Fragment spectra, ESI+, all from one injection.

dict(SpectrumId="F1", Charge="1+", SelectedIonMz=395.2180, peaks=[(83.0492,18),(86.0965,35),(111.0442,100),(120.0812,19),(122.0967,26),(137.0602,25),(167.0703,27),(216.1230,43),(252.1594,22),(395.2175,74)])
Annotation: Ion C20H31N2O6+, likely [M+H]+ of C20H30N2O6; structure open. Confidence 0.91. Retention time: 2.2 min.
Peaks: 83.0492: C5H7O+; 86.0965: C5H12N+; 111.0442: C6H7O2+; 120.0812: C8H10N+; 122.0967: C8H12N+; 137.0602: C8H9O2+; 167.0703: C9H11O3+; 216.1230: C10H18NO4+; 252.1594: C14H22NO3+; 395.2175: precursor

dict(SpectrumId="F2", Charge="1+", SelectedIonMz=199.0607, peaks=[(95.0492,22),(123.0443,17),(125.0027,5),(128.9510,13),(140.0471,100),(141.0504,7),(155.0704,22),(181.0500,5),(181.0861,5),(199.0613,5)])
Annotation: Tentative: Syringic acid (C9H10O5, [M+H]+), COc1cc(C(=O)O)cc(OC)c1O, or a close isomer. Compound class: Benzene and substituted derivatives. Retention time: 2.3 min.
Peaks: 95.0492: C6H7O+; 123.0443: C7H7O2+ (C2H4O3 lost); 140.0471: C7H8O3+•; 155.0704: C8H11O3+ (CO2 lost); 181.0500: C9H9O4+ (H2O lost); 199.0613: precursor

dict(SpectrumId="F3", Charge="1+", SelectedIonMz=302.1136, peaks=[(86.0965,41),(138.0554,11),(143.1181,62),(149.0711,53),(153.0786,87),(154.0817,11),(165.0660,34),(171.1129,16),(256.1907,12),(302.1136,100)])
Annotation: C15H16N3O4+ fits the precursor and fragments; [M+H]+ of C15H15N3O4. Structure not assigned. Retention time: 2.6 min.
Peaks: 138.0554: C7H8NO2+; 149.0711: C8H9N2O+; 153.0786: C8H11NO2+•; 165.0660: C8H9N2O2+; 302.1136: precursor

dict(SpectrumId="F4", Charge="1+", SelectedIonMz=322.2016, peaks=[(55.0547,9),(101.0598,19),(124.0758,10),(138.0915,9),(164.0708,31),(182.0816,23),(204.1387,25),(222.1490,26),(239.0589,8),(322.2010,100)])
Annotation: Ion formula C18H28NO4+; adduct and structure open. Confidence 0.98. Retention time: 2.7 min.
Peaks: 55.0547: C4H7+; 101.0598: C5H9O2+; 124.0758: C7H10NO+; 138.0915: C8H12NO+; 164.0708: C9H10NO2+; 182.0816: C9H12NO3+; 204.1387: C13H18NO+; 222.1490: C13H20NO2+; 322.2010: precursor

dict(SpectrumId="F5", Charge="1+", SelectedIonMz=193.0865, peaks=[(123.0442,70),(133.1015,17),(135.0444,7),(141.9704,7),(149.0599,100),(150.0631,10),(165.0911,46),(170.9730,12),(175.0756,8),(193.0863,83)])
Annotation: Ion formula C11H13O3+; adduct and structure open. Confidence 1.00. Retention time: 2.7 min.
Peaks: 123.0442: C7H7O2+ (C4H6O lost); 135.0444: C8H7O2+ (C3H6O lost); 149.0599: C9H9O2+ (C2H4O lost); 165.0911: C10H13O2+ (CO lost); 175.0756: C11H11O2+ (H2O lost); 193.0863: precursor

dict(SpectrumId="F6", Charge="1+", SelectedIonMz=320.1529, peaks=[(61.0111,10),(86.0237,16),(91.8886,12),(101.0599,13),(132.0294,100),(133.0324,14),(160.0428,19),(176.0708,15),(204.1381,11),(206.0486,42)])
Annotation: Ion C14H26NO5S+, likely [M+H]+ of C14H25NO5S; structure open. Class: Carboxylic acids and derivatives. Confidence 0.89. Retention time: 2.7 min.
Peaks: 61.0111: C2H5S+; 86.0237: C3H4NO2+; 101.0599: C5H9O2+; 132.0294: C4H6NO4+; 160.0428: C6H10NO2S+; 176.0708: C10H10NO2+; 204.1381: C13H18NO+; 206.0486: C7H12NO4S+
Ranked candidates for C14H25NO5S [M+H]+: 17% CCCCCC(=O)CC(NC(CCSC)C(=O)O)C(=O)O (in silico); 83% none of these

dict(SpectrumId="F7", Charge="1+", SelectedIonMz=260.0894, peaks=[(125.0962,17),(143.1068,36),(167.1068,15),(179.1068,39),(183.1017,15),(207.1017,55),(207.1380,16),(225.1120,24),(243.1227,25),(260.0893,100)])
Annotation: Ion C12H15NNaO4+, likely [M+Na]+ of C12H15NO4; structure open. Another ion of the same compound would help confirm this. Confidence 0.91. Retention time: 2.8 min.
Peaks: 125.0962: C8H13O+; 167.1068: C10H15O2+ (C2NNaO2 lost); 179.1068: C11H15O2+ (CNNaO2 lost); 183.1017: C10H15O3+ (C2NNaO lost); 207.1017: C12H15O3+ (NNaO lost); 260.0893: precursor

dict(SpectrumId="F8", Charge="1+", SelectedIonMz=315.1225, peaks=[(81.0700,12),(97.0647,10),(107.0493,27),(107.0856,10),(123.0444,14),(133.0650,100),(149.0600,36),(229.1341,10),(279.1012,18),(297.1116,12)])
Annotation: Ion C18H19O5+, likely [M+H]+ of C18H18O5; structure open. Confidence 0.94. Retention time: 3.3 min.
Peaks: 81.0700: C6H9+; 97.0647: C6H9O+; 107.0493: C7H7O+; 107.0856: C8H11+; 123.0444: C7H7O2+; 133.0650: C9H9O+; 149.0600: C9H9O2+; 279.1012: C18H15O3+ (2 H2O lost); 297.1116: C18H17O4+ (H2O lost)
Ranked candidates for C18H18O5 [M+H]+: 18% 5-Hydroxyenterolactone, O=C1OCC(Cc2cccc(O)c2)C1Cc1cc(O)cc(O)c1; 7% 6-Hydroxyenterolactone, O=C1OCC(Cc2cccc(O)c2)C1Cc1cc(O)ccc1O; 5% 4-Hydroxyenterolactone, O=C1OCC(Cc2cccc(O)c2)C1Cc1ccc(O)c(O)c1; 70% none of these
